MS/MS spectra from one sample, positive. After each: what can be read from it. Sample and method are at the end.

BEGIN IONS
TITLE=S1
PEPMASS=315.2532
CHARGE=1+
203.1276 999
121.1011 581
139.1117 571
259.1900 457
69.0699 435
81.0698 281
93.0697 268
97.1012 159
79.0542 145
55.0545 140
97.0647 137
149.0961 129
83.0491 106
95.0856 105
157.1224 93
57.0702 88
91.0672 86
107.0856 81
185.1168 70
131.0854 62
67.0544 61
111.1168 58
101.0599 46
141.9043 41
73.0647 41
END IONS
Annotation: Level 2: Dibutyl sebacate | C18H34O4 | [M+H]+ | CCCCOC(=O)CCCCCCCCC(=O)OCCCC Regioisomers cannot be ruled out by MS2. Retention time: 4.7 min.
Fragment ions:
- 259.1900 C14H27O4+ (*OC(=O)CCCCCCCCC(=O)OCCCC)
- 203.1276 C10H19O4+
- 185.1168 C10H17O3+
- 157.1224 C9H17O2+ (*CCCCC(=O)OCCCC)
- 149.0961 C10H13O+
- 139.1117 C9H15O+
- 131.0854 C10H11+
- 121.1011 C9H13+
- 111.1168 C8H15+
- 107.0856 C8H11+
- 97.1012 C7H13+
- 97.0647 C6H9O+
- 95.0856 C7H11+
- 93.0697 C7H9+
- 83.0491 C5H7O+
- 81.0698 C6H9+
- 79.0542 C6H7+
- 73.0647 C4H9O+ (*OCCCC)
- 69.0699 C5H9+
- 67.0544 C5H7+
- 57.0702 C4H9+ (*CCCC)
- 55.0545 C4H7+

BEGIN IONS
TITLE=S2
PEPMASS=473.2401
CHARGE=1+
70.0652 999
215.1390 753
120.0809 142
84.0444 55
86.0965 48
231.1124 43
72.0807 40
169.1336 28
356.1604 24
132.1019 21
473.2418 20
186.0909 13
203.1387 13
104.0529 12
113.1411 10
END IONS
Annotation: Composition C24H33N4O6+; not identified further. Retention time: 4.8 min.
Fragment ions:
- 473.2418 C24H33N4O6+ precursor
- 231.1124 C13H15N2O2+
- 215.1390 C10H19N2O3+
- 120.0809 C8H10N+
- 86.0965 C5H12N+
- 84.0444 C4H6NO+
- 72.0807 C4H10N+
- 70.0652 C4H8N+

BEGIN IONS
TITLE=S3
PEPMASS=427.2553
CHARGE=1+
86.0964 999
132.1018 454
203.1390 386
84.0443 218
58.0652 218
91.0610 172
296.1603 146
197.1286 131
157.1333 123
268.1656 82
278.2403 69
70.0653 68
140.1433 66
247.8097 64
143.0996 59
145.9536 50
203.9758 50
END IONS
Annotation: Ion C20H35N4O6+, likely [M+H]+ of C20H34N4O6; structure open. Likely class: Polypeptides. Retention time: 4.8 min.
Fragment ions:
- 296.1603 C14H22N3O4+
- 268.1656 C13H22N3O3+
- 203.1390 C9H19N2O3+
- 197.1286 C10H17N2O2+
- 157.1333 C8H17N2O+
- 140.1433 C9H18N+
- 132.1018 C6H14NO2+
- 86.0964 C5H12N+
- 84.0443 C4H6NO+
- 70.0653 C4H8N+
- 58.0652 C3H8N+

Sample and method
Sample origin: Homo sapiens
Mass spectrometer: Q Exactive
Run details: clinical group: cystic fibrosis; treatment: before Trikafta
Title: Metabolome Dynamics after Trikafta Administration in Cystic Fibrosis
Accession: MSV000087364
